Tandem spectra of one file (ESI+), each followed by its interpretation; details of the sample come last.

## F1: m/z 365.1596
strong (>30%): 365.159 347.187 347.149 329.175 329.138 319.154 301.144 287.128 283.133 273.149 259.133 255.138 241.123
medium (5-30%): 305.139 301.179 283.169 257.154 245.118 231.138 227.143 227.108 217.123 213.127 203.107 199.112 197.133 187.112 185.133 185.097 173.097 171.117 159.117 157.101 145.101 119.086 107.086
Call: Fragments: 347.149 C19H23O6+, 329.138 C19H21O5+, 319.154 C18H23O5+, 301.144 C18H21O4+. The ion is C19H25O7+. It comes off at 5.9 min.

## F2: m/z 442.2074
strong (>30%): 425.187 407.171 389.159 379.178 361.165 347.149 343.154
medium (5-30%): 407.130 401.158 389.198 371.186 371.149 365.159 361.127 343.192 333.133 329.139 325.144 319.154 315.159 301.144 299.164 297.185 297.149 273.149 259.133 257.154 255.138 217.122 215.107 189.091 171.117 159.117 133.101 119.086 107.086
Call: Peaks explained: 407.171 C21H27O8+, 389.159 C21H25O7+, 361.165 C20H25O6+. Likely formula C21H28O9 ([M+NH4]+, ion C21H32NO9+). It comes off at 5.9 min.

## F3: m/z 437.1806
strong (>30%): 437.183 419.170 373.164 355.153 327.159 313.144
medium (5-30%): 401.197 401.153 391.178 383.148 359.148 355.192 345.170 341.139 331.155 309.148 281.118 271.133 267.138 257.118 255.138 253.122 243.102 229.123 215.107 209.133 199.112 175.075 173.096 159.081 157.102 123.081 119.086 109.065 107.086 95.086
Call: Likely formula C22H28O9 ([M+H]+, ion C22H29O9+). Likely class: Prenol lipids. It comes off at 5.9 min.

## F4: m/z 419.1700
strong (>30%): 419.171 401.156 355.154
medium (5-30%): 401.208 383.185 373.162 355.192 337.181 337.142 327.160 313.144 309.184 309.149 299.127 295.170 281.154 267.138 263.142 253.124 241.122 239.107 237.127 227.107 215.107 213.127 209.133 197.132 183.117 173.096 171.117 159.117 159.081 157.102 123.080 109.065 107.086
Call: Peaks explained: 355.154 C21H23O5+, 337.142 C21H21O4+, 327.160 C20H23O4+, 313.144 C19H21O4+, 309.149 C20H21O3+, 173.096 C12H13O+. The ion is C22H27O8+. It comes off at 5.8 min.

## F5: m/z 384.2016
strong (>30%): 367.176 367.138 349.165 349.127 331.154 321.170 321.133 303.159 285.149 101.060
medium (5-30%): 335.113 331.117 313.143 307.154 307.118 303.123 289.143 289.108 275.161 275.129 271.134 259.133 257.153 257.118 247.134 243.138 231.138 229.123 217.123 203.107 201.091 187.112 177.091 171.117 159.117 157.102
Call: Fragments: 349.165 C19H25O6+, 331.154 C19H23O5+, 303.159 C18H23O4+. Likely formula C19H26O7 ([M+NH4]+, ion C19H30NO7+). It comes off at 5.9 min.

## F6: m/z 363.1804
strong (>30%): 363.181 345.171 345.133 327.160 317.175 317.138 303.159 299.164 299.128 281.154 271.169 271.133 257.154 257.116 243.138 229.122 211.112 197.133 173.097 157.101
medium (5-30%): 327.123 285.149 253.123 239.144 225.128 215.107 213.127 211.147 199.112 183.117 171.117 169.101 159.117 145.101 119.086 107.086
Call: Assigned ions: 345.171 C20H25O5+, 327.160 C20H23O4+, 299.164 C19H23O3+, 299.128 C18H19O4+. Likely formula C20H26O6 ([M+H]+, ion C20H27O6+). It comes off at 5.9 min.

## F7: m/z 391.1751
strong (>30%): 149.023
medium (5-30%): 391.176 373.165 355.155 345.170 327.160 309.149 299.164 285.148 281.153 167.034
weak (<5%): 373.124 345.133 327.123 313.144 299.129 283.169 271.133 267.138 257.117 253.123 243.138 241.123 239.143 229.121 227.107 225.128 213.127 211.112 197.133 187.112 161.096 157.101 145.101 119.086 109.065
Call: Peaks explained: 373.165 C21H25O6+, 345.170 C20H25O5+, 327.160 C20H23O4+, 309.149 C20H21O3+, 167.034 C8H7O4+, 149.023 C8H5O3+. The ion is C21H27O7+. It comes off at 5.9 min.

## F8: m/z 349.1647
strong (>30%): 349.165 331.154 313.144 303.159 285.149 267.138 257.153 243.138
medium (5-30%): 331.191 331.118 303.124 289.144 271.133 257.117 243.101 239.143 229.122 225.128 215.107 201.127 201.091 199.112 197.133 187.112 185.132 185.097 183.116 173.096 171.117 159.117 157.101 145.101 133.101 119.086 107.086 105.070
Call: Fragment formulas: 331.154 C19H23O5+, 303.159 C18H23O4+, 285.149 C18H21O3+. The ion is C19H25O6+. It comes off at 5.9 min.

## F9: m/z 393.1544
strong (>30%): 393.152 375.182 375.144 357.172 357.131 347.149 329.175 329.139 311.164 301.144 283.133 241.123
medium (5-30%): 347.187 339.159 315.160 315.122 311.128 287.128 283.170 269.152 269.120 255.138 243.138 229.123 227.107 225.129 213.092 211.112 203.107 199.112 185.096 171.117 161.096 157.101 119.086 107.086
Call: Peaks explained: 375.144 C20H23O7+, 347.149 C19H23O6+, 329.139 C19H21O5+. Likely formula C20H24O8 ([M+H]+, ion C20H25O8+). It comes off at 5.9 min.

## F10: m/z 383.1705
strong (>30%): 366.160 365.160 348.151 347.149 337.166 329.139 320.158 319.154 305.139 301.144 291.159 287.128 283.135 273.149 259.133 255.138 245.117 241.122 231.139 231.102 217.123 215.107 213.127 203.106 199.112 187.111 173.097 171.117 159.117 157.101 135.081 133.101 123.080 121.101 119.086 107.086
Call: Fragment formulas: 365.160 C19H25O7+, 347.149 C19H23O6+, 319.154 C18H23O5+, 301.144 C18H21O4+. The ion is C19H27O8+. It comes off at 5.9 min.

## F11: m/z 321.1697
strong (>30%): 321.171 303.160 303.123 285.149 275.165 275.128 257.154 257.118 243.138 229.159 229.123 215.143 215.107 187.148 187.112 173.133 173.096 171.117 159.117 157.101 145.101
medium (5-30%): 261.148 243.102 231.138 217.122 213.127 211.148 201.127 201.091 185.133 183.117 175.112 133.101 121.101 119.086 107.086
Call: Fragment formulas: 303.160 C18H23O4+, 275.128 C16H19O4+, 257.154 C17H21O2+. Likely formula C18H24O5 ([M+H]+, ion C18H25O5+). It comes off at 5.8 min.

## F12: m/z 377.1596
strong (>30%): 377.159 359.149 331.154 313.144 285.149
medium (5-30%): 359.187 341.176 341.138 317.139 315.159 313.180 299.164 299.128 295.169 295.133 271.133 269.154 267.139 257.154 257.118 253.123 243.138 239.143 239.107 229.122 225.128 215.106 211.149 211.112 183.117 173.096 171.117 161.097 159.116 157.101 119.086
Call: Main product ions: 359.149 C20H23O6+, 331.154 C19H23O5+, 313.144 C19H21O4+. The ion is C20H25O7+. It comes off at 5.9 min.

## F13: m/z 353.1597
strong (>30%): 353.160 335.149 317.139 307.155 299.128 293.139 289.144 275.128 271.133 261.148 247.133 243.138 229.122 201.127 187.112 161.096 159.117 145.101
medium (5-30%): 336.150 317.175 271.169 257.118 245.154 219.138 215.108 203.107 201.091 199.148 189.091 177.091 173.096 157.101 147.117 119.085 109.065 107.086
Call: Assigned ions: 335.149 C18H23O6+, 317.139 C18H21O5+, 307.155 C17H23O5+, 289.144 C17H21O4+, 271.133 C17H19O3+, 243.138 C16H19O2+. The ion is C18H25O7+. It comes off at 5.9 min.

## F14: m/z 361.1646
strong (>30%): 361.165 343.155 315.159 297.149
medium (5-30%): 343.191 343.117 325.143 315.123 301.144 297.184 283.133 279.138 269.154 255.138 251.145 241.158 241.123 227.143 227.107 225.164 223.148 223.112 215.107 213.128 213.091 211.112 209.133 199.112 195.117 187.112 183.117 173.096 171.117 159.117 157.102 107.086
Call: Fragments: 343.155 C20H23O5+, 315.159 C19H23O4+, 297.149 C19H21O3+, 255.138 C17H19O2+. The ion is C20H25O6+. It comes off at 5.9 min.

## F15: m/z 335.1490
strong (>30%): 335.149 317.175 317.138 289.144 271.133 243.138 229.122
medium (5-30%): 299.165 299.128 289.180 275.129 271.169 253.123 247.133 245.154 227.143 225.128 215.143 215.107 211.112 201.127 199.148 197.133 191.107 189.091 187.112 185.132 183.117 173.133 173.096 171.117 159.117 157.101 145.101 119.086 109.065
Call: Peaks explained: 317.138 C18H21O5+, 289.144 C17H21O4+, 271.133 C17H19O3+, 243.138 C16H19O2+. The ion is C18H23O6+. It comes off at 5.9 min.

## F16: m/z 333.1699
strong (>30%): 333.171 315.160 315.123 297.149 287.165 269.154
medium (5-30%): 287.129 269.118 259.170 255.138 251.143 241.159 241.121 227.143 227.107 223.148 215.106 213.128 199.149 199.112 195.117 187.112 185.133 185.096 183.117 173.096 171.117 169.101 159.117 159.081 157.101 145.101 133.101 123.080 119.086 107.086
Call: Assigned ions: 315.160 C19H23O4+, 287.165 C18H23O3+, 269.154 C18H21O2+. The ion is C19H25O5+. It comes off at 5.8 min.

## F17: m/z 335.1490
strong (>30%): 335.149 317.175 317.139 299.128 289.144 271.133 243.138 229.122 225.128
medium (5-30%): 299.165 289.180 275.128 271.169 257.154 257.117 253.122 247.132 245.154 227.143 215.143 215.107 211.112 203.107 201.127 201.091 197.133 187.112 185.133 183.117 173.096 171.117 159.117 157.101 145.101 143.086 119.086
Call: Peaks explained: 317.139 C18H21O5+, 289.144 C17H21O4+. The ion is C18H23O6+. It comes off at 5.8 min.

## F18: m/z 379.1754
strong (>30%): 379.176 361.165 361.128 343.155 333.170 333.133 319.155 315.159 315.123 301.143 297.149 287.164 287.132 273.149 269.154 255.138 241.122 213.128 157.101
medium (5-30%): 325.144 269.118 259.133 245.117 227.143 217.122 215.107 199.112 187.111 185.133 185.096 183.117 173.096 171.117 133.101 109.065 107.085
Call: Main product ions: 361.165 C20H25O6+, 315.159 C19H23O4+. The ion is C20H27O7+. It comes off at 5.9 min.

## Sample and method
Source given for the study: environmental samples
MS platform: Q Exactive
Preparation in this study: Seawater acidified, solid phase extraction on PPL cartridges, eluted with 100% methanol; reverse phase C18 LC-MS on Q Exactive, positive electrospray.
This injection: setting: AMZ; extract: solid phase extraction (PPL), methanol; material: dissolved organic matter from seawater (PPL extract); latitude and longitude as deposited: 18.50 N, 108.50 W; method: C18 reverse phase, Q Exactive, positive ESI
Dataset: Lab ETNP 2017 and 2018
Tags: DOM, marine metabolomes
